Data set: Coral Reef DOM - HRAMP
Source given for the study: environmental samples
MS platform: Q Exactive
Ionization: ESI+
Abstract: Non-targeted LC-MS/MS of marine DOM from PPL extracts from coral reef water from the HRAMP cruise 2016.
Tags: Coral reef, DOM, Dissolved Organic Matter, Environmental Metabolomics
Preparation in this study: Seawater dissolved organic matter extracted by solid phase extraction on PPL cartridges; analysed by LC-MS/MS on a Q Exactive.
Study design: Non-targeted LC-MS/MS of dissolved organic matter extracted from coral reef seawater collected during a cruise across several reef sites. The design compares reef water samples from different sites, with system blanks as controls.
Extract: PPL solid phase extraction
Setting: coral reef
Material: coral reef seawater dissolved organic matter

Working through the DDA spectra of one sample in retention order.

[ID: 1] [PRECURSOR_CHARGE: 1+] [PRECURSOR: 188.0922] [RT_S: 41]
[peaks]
[128.0706, 100] (C6H10NO2+)
[142.0864, 77] (C7H12NO2+)
[188.0918, 37] (C8H14NO4+ precursor)
[146.0812, 32] (C6H12NO3+)
[170.0812, 31] (C8H12NO3+)
[84.0444, 20]
[111.0441, 17] (C6H7O2+)
[142.0499, 16]
[100.0755, 15] (C5H10NO+)
[100.0395, 13]
[114.0551, 13]
[110.0600, 11] (C6H8NO+)
[83.0493, 11] (C5H7O+)
[126.0550, 10]
END
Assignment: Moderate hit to Alaremycin 2, CC(=O)NC(C)C(=O)CCC(=O)O; C8H13NO4 as [M+H]+. The formula is firmer than the structure. Compound class: Organic acids and derivatives > Keto acids and derivatives.

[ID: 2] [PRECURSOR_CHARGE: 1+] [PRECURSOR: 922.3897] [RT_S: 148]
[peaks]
[173.0923, 100] (C7H13N2O3+)
[138.0551, 50] (C7H8NO2+)
[302.1342, 44] (C12H20N3O6+)
[262.1398, 38]
[128.0707, 37] (C6H10NO2+)
[719.3089, 23]
[168.0656, 19] (C8H10NO3+)
[239.1032, 17]
[301.1389, 17] (C13H21N2O6+)
[199.1080, 16] (C9H15N2O3+)
[391.1826, 16]
[186.0763, 16] (C8H12NO4+)
[126.0550, 15] (C6H8NO2+)
[144.0654, 11] (C6H10NO3+)
END
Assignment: C37H59N7O20, [M+H]+: (NAG)(anNAM)-AemA or an isomer (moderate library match). CC(=O)NC1C(OC2C3COC(O3)C(NC(C)=O)C2OC(C)C(=O)NC(C)C(=O)NC(CCC(=O)NC(CCCC(N)C(=O)O)C(=O)NC(C)C(=O)O)C(=O)O)OC(CO)C(O)C1O. Class: Organic acids and derivatives / Carboxylic acids and derivatives.

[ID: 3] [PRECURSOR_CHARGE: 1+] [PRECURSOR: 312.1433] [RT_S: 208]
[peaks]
[312.1448, 100] (C15H22NO6+ precursor)
[266.1382, 80] (C14H20NO4+)
[294.1342, 36] (C15H20NO5+)
[248.1285, 26] (C14H18NO3+)
[294.0973, 22]
[161.0961, 22] (C11H13O+)
[276.1242, 20] (C15H18NO4+)
[193.1218, 17] (C12H17O2+)
[220.1333, 16] (C13H18NO2+)
[294.1750, 15]
[152.0710, 13] (C8H10NO2+)
[202.1222, 12] (C13H16NO+)
[175.1122, 12] (C12H15O+)
[95.0858, 12] (C7H11+)
END
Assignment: [M+H]+ of C15H21NO6. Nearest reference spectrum 3-Pyrrolidineacetic acid, 2-carboxy-4-[(1Z,3E,5R)-5-carboxy-1-methyl-1,3-hexadien-1-yl]-, (2S,3S,4S)-, CC(C=CC=C(C)C1CNC(C(=O)O)C1CC(=O)O)C(=O)O; the fit is partial, so an isomer is as likely. Compound class: Organic acids and derivatives > Carboxylic acids and derivatives.

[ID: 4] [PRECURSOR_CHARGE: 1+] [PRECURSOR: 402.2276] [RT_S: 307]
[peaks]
[402.2276, 100] (C23H32NO5+ precursor)
[384.2173, 73] (C23H30NO4+)
[246.1489, 10] (C15H20NO2+)
[366.2069, 10] (C23H28NO3+)
[356.2227, 8] (C22H30NO3+)
[338.2110, 5] (C22H28NO2+)
[148.0757, 4] (C9H10NO+)
[228.1388, 3] (C15H18NO+)
[218.1542, 3] (C14H20NO+)
END
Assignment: [M+H]+ of C23H31NO5; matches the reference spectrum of O=C1CC(C)C2CCC3(CC(O)C4=NCCC45CCC(C=C)=CC5C(O3)C1O)O2.

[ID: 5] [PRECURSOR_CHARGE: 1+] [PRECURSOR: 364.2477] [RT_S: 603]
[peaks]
[136.0758, 100] (C8H10NO+)
[112.1122, 93]
[182.0814, 87] (C9H12NO3+)
[165.0549, 55] (C9H9O3+)
[123.0441, 11] (C7H7O2+)
[90.9766, 5]
[364.2498, 4] (C21H34NO4+ precursor)
[323.1592, 4]
END
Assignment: Tentative: N-Dodecanoyl-L-Tyrosine (C21H33NO4, [M+H]+), CCCCCCCCCCCC(=O)NC(Cc1ccc(O)cc1)C(=O)O, or a close isomer. Branching and double-bond position are not determined by this spectrum. (Organic acids and derivatives / Carboxylic acids and derivatives)

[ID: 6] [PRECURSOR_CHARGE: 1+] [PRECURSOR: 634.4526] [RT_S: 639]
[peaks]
[89.0598, 100] (C4H9O2+)
[133.0860, 72] (C6H13O3+)
[226.9519, 38]
[291.2314, 37] (C19H31O2+)
[177.1123, 24] (C8H17O4+)
[247.2058, 24] (C17H27O+)
[121.0649, 22] (C8H9O+)
[85.1015, 21] (C6H13+)
[158.9641, 19]
[90.9767, 19]
[87.0442, 18] (C4H7O2+)
[165.0909, 15] (C10H13O2+)
[617.4281, 11] (C33H61O10+)
[147.0805, 11] (C10H11O+)
END
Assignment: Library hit: Nonoxynol-9; C33H60O10; [M+NH4]+; CCCCCCCCCc1ccc(OCCOCCOCCOCCOCCOCCOCCOCCOCCO)cc1. Compound class: Benzenoids / Phenol ethers.
